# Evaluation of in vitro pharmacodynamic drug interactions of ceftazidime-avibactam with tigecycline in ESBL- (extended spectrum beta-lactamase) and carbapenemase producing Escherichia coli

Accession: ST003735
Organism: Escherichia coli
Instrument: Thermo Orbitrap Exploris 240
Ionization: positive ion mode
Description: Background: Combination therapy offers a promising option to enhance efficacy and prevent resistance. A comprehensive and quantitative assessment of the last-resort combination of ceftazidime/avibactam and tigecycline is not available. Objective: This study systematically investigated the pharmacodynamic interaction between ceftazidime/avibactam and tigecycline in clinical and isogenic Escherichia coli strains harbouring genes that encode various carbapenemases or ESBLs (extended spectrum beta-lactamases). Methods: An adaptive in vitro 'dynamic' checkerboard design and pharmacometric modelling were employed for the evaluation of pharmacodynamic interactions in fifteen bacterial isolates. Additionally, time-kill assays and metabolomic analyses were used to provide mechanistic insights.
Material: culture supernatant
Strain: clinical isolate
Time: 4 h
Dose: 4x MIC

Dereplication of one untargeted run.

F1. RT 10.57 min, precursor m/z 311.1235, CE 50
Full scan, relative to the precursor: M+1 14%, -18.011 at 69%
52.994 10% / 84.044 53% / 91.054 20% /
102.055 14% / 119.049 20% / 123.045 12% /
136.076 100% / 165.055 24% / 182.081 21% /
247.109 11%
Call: alpha-Glutamyl-Tyrosine, C14H18N2O6, [M+H]+, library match (level 2). SMILES NC(CCC(=O)O)C(=O)NC(Cc1ccc(O)cc1)C(=O)O. Compound class: Carboxylic acids and derivatives.
Peak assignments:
  84.044 = C4H6NO+
  102.055 = C4H8NO2+
  119.049 = C8H7O+ loss of C6H12N2O5
  123.045 = C7H7O2+ loss of C7H12N2O4
  136.076 = C8H10NO+ tyrosine immonium
  165.055 = C9H9O3+ loss of C5H10N2O3
  182.081 = C9H12NO3+ loss of C5H7NO3

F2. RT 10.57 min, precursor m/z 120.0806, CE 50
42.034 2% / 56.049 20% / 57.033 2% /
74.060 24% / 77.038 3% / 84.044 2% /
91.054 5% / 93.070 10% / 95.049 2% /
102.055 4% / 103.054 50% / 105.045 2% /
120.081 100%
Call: The ion is C8H10N+. May be an in-source fragment. Estimated probability 1.00.
Peak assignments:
  56.049 = C3H6N+ loss of C5H4
  77.038 = C6H5+ loss of C2H5N
  91.054 = C7H7+ loss of CH3N
  93.070 = C7H9+ loss of HCN
  103.054 = C8H7+ loss of NH3
  120.081 = precursor

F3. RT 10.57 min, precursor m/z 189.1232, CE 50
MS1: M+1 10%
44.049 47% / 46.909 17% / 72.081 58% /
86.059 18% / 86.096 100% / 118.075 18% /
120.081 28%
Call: The ion is C8H17N2O3+. Class: Carboxylic acids and derivatives. May be an in-source fragment. Estimated probability 1.00.
Peak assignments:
  44.049 = C2H6N+ loss of C6H11NO3
  72.081 = C4H10N+ loss of C4H7NO3
  86.059 = C4H8NO+ loss of C4H9NO2
  86.096 = C5H12N+ loss of C3H5NO3

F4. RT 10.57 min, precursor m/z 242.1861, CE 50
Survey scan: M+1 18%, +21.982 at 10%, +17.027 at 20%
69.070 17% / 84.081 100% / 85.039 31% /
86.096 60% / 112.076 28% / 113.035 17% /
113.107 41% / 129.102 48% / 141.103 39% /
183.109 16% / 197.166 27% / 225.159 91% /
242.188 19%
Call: Likely formula C12H23N3O2 ([M+H]+, ion C12H24N3O2+). Estimated probability 0.75.
Ranked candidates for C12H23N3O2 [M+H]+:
  3-(4-aminobutyl)-6-(2-methylpropyl)piperazine-2,5-dione, CC(C)CC1NC(=O)C(CCCCN)NC1=O, p=0.24
  3-(4-aminobutyl)-6-[(2S)-butan-2-yl]piperazine-2,5-dione, CCC(C)C1NC(=O)C(CCCCN)NC1=O (in silico), p=0.04
  other, p=0.72
Peak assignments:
  69.070 = C5H9+ loss of C7H15N3O2
  84.081 = C5H10N+ loss of C7H14N2O2
  85.039 = C3H5N2O+ loss of C9H19NO
  86.096 = C5H12N+ loss of C7H12N2O2
  112.076 = C6H10NO+ loss of C6H14N2O
  113.035 = C4H5N2O2+ loss of C8H19N
  113.107 = C6H13N2+ loss of C6H11NO2
  129.102 = C6H13N2O+ loss of C6H11NO
  141.103 = C7H13N2O+ loss of C5H11NO
  197.166 = C11H21N2O+ loss of CH3NO
  225.159 = C12H21N2O2+ loss of NH3
  242.188 = precursor

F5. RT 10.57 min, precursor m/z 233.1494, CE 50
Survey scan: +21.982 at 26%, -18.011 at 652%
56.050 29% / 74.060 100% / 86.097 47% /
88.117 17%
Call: Likely formula C10H20N2O4 ([M+H]+, ion C10H21N2O4+). Class: Carboxylic acids and derivatives. Estimated probability 0.99.
Ranked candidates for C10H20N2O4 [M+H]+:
  Threonylleucine, CC(C)CC(NC(=O)C(N)C(C)O)C(=O)O, p=0.11
  Thr-Ile, CCC(C)C(NC(=O)C(N)C(C)O)C(=O)O, p=0.05
  other, p=0.84
Peak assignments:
  56.050 = C3H6N+ loss of C7H15NO4
  74.060 = C3H8NO+ loss of C7H13NO3
  86.097 = C5H12N+ loss of C5H9NO4

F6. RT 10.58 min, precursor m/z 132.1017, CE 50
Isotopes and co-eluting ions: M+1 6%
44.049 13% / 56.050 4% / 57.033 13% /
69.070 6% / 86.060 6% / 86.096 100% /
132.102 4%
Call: C6H13NO2, [M+H]+: Leucine or an isomer (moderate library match). CC(C)CC(N)C(=O)O The spectrum does not separate it from Norleucine (CCCCC(N)C(=O)O). (Carboxylic acids and derivatives).
Peak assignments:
  44.049 = C2H6N+ loss of C4H8O2
  69.070 = C5H9+ loss of CH5NO2
  86.096 = C5H12N+ loss of CH2O2
  132.102 = precursor

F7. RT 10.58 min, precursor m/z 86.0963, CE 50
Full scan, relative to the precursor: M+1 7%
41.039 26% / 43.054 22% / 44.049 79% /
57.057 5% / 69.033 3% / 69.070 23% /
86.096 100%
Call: The ion is C5H12N+. May be an in-source fragment. Estimated probability 1.00.
Peak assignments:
  41.039 = C3H5+ loss of C2H7N
  43.054 = C3H7+ loss of C2H5N
  44.049 = C2H6N+ loss of C3H6
  69.070 = C5H9+ loss of NH3
  86.096 = precursor

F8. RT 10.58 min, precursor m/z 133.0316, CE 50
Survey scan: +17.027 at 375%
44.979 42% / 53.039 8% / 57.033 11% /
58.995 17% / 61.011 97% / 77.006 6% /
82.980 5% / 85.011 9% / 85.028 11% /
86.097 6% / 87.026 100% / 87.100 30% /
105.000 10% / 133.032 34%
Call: The ion is C5H9O2S+. Estimated probability 1.00.
Peak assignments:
  44.979 = CHS+ loss of C4H8O2
  53.039 = C4H5+ loss of CH4O2S
  57.033 = C3H5O+ loss of C2H4OS
  58.995 = C2H3S+ loss of C3H6O2
  61.011 = C2H5S+ loss of C3H4O2
  77.006 = C2H5OS+ loss of C3H4O
  85.011 = C4H5S+ loss of CH4O2
  85.028 = C4H5O2+ loss of CH4S
  87.026 = C4H7S+ loss of CH2O2
  105.000 = C3H5O2S+ loss of C2H4
  133.032 = precursor

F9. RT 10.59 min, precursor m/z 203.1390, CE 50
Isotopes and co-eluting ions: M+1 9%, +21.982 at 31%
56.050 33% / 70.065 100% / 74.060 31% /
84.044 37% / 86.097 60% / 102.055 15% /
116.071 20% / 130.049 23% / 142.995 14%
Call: Likely formula C9H18N2O3 ([M+H]+, ion C9H19N2O3+). Class: Carboxylic acids and derivatives. Estimated probability 0.92.
Peak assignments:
  56.050 = C3H6N+ loss of C6H13NO3
  70.065 = C4H8N+ loss of C5H11NO3
  74.060 = C3H8NO+ loss of C6H11NO2
  84.044 = C4H6NO+ loss of C5H13NO2
  86.097 = C5H12N+ loss of C4H7NO3
  102.055 = C4H8NO2+ loss of C5H11NO
  116.071 = C5H10NO2+ loss of C4H9NO
  130.049 = C5H8NO3+ loss of C4H11N

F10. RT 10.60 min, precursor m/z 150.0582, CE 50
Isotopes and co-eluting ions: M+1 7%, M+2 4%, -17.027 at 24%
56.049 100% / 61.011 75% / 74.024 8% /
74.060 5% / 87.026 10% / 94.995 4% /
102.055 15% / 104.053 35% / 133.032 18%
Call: Neutral formula C5H11NO2S ([M+H]+); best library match Methionine, SMILES CSCCC(N)C(=O)O. Belongs to Organic acids and derivatives > Carboxylic acids and derivatives.
Peak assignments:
  56.049 = C3H6N+ loss of C2H6O2S
  61.011 = C2H5S+ loss of C3H7NO2
  74.024 = C2H4NO2+ loss of C3H8S
  74.060 = C3H8NO+ loss of C2H4OS
  87.026 = C4H7S+ loss of CH5NO2
  102.055 = C4H8NO2+ loss of CH4S
  104.053 = C4H10NS+ loss of CH2O2
  133.032 = C5H9O2S+ loss of NH3

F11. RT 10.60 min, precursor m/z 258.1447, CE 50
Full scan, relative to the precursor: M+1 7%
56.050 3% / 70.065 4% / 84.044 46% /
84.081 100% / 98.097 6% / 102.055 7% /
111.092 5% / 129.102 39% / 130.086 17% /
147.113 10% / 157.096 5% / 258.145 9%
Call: Level 3: related to the [M+H]+ ion of a known compound, NC(CCCCNC(=O)CCC(N)C(=O)O)C(=O)O, with -H2O (-18.0106 Da). That gives C11H20N3O4+. The link is tentative.
Peak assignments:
  56.050 = C3H6N+
  70.065 = C4H8N+ loss of C7H12N2O4
  84.044 = C4H6NO+ loss of C7H14N2O3
  84.081 = C5H10N+ loss of C6H10N2O4
  102.055 = C4H8NO2+ loss of C7H12N2O2
  111.092 = C6H11N2+ loss of C5H9NO4
  129.102 = C6H13N2O+ loss of C5H7NO3
  130.086 = C6H12NO2+ loss of C5H8N2O2
  147.113 = C6H15N2O2+ loss of C5H5NO2
  258.145 = precursor

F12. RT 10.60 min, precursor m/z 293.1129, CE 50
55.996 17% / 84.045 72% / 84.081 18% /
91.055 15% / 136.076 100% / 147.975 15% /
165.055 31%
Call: The ion is C14H17N2O5+. Class: Carboxylic acids and derivatives. Estimated probability 1.00.
Ranked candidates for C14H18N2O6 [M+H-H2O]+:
  Glutamyltyrosine, NC(CCC(=O)NC(Cc1ccc(O)cc1)C(=O)O)C(=O)O, p=0.06
  alpha-Glutamyl-Tyrosine, NC(CCC(=O)O)C(=O)NC(Cc1ccc(O)cc1)C(=O)O, p=0.06
  other, p=0.88
Peak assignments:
  84.045 = C4H6NO+
  84.081 = C5H10N+
  91.055 = C7H7+
  136.076 = C8H10NO+ loss of C6H7NO4
  165.055 = C9H9O3+ loss of C5H8N2O2

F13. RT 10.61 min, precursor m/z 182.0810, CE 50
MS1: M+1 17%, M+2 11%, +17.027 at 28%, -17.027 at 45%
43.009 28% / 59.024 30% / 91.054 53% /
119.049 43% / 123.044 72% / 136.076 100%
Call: The ion is C9H12NO3+. Class: Carboxylic acids and derivatives. Estimated probability 1.00.
Peak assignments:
  91.054 = C7H7+ loss of C2H5NO3
  119.049 = C8H7O+ loss of CH5NO2
  123.044 = C7H7O2+ loss of C2H5NO
  136.076 = C8H10NO+ loss of CH2O2

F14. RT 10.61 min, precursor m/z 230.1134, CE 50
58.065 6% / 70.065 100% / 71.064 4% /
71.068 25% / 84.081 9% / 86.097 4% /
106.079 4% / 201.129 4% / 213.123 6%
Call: Likely formula C9H15N3O4 ([M+H]+, ion C9H16N3O4+). Estimated probability 0.92.
Peak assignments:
  58.065 = C3H8N+ loss of C6H8N2O4
  70.065 = C4H8N+ loss of C5H8N2O4
  84.081 = C5H10N+ loss of C4H6N2O4

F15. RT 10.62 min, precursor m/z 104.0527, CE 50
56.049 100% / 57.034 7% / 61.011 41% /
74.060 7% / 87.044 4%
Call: The ion is C4H10NS+. May be an in-source fragment. Estimated probability 1.00.
Peak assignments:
  56.049 = C3H6N+ loss of CH4S
  61.011 = C2H5S+ loss of C2H5N

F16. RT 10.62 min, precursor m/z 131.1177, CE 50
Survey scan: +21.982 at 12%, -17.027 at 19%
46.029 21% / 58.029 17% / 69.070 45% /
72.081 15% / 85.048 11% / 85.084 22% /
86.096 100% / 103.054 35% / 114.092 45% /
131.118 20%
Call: Likely formula C6H14N2O ([M+H]+, ion C6H15N2O+). Class: Carboxylic acids and derivatives. Estimated probability 0.97.
Ranked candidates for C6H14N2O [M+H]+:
  N-(5-aminopentyl)formamide, NCCCCCNC=O, p=0.45
  other, p=0.55
Peak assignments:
  46.029 = CH4NO+ loss of C5H11N
  58.029 = C2H4NO+ loss of C4H11N
  69.070 = C5H9+ loss of CH6N2O
  72.081 = C4H10N+ loss of C2H5NO
  86.096 = C5H12N+ loss of CH3NO
  114.092 = C6H12NO+ loss of NH3
  131.118 = precursor

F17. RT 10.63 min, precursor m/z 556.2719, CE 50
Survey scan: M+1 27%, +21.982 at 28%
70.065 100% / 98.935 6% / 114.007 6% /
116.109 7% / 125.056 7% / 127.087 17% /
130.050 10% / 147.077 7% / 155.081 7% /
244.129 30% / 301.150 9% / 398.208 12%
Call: Likely formula C23H37N7O9 ([M+H]+, ion C23H38N7O9+). Class: Polypeptides. Estimated probability 0.98.
Ranked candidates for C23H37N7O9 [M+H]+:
  CC(O)C(NC(=O)CN)C(=O)N1CCCC1C(=O)NCC(=O)N1CCCC1C(=O)NC(CCC(N)=O)C(=O)O, p=0.11
  other, p=0.89
Peak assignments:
  70.065 = C4H8N+
  127.087 = C6H11N2O+
  130.050 = C5H8NO3+
  155.081 = C7H11N2O2+

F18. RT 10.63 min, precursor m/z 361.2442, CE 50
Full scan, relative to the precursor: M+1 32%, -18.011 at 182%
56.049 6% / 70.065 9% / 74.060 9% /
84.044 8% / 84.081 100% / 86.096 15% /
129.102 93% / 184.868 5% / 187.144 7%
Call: Likely formula C16H32N4O5 ([M+H]+, ion C16H33N4O5+). Class: Polypeptides. Estimated probability 1.00.
Ranked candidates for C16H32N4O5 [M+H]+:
  Thr-Lys-Leu, CC(C)CC(NC(=O)C(CCCCN)NC(=O)C(N)C(C)O)C(=O)O, p=0.27
  Thr-Lys-Ile, CCC(C)C(NC(=O)C(CCCCN)NC(=O)C(N)C(C)O)C(=O)O, p=0.05
  other, p=0.68
Peak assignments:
  56.049 = C3H6N+
  70.065 = C4H8N+
  74.060 = C3H8NO+
  84.044 = C4H6NO+
  84.081 = C5H10N+
  86.096 = C5H12N+
  129.102 = C6H13N2O+
  187.144 = C9H19N2O2+ loss of C7H14N2O3

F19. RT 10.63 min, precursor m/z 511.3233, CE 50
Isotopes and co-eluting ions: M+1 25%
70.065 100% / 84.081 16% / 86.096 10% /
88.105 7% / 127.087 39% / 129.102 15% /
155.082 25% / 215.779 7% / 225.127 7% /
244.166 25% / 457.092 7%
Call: Likely formula C24H42N6O6 ([M+H]+, ion C24H43N6O6+). Class: Polypeptides. Estimated probability 0.98.
Ranked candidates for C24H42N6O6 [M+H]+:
  CC(C)CC(NC(=O)C1CCCN1C(=O)CN)C(=O)N1CCCC1C(=O)NC(CCCCN)C(=O)O (in silico), p=0.13
  CCC(C)C(NC(=O)C1CCCN1C(=O)CN)C(=O)N1CCCC1C(=O)NC(CCCCN)C(=O)O (in silico), p=0.05
  other, p=0.82
Peak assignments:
  70.065 = C4H8N+
  84.081 = C5H10N+
  86.096 = C5H12N+
  127.087 = C6H11N2O+
  129.102 = C6H13N2O+
  155.082 = C7H11N2O2+
  225.127 = C16H17O+

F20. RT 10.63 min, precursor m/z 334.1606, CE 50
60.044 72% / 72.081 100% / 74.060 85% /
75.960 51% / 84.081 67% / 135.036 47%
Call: Likely formula C13H23N3O7 ([M+H]+, ion C13H24N3O7+). Estimated probability 0.95.
Ranked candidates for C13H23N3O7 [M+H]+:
  Ser-Glu-Val, CC(C)C(NC(=O)C(CCC(=O)O)NC(=O)C(N)CO)C(=O)O, p=0.06
  Ser-Val-Glu, CC(C)C(NC(=O)C(N)CO)C(=O)NC(CCC(=O)O)C(=O)O, p=0.05
  other, p=0.89
Peak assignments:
  60.044 = C2H6NO+
  72.081 = C4H10N+
  74.060 = C3H8NO+
  84.081 = C5H10N+

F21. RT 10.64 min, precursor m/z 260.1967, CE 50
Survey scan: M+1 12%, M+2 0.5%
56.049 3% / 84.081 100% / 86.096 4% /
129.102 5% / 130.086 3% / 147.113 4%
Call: Putatively H-Lys-Leu-OH (C12H25N3O3, [M+H]+): CC(C)CC(NC(=O)C(N)CCCCN)C(=O)O A positional isomer or stereoisomer could give the same spectrum. Belongs to Carboxylic acids and derivatives.
Peak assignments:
  56.049 = C3H6N+
  84.081 = C5H10N+ loss of C7H16N2O3
  86.096 = C5H12N+ loss of C7H14N2O3
  129.102 = C6H13N2O+ loss of C6H13NO2
  130.086 = C6H12NO2+ loss of C6H14N2O
  147.113 = C6H15N2O2+ loss of C6H11NO

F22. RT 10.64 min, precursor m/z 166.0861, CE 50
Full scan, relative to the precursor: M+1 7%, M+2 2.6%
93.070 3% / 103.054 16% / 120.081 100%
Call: [M+H]+, C9H11NO2, c1ccc(CC(N)C(=O)O)cc1, Phenylalanine [level 2] Isomers are not excluded. (Organic acids and derivatives > Carboxylic acids and derivatives).
Peak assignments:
  93.070 = C7H9+ loss of C2H3NO2
  103.054 = C8H7+ loss of CH5NO2
  120.081 = C8H10N+ loss of CH2O2
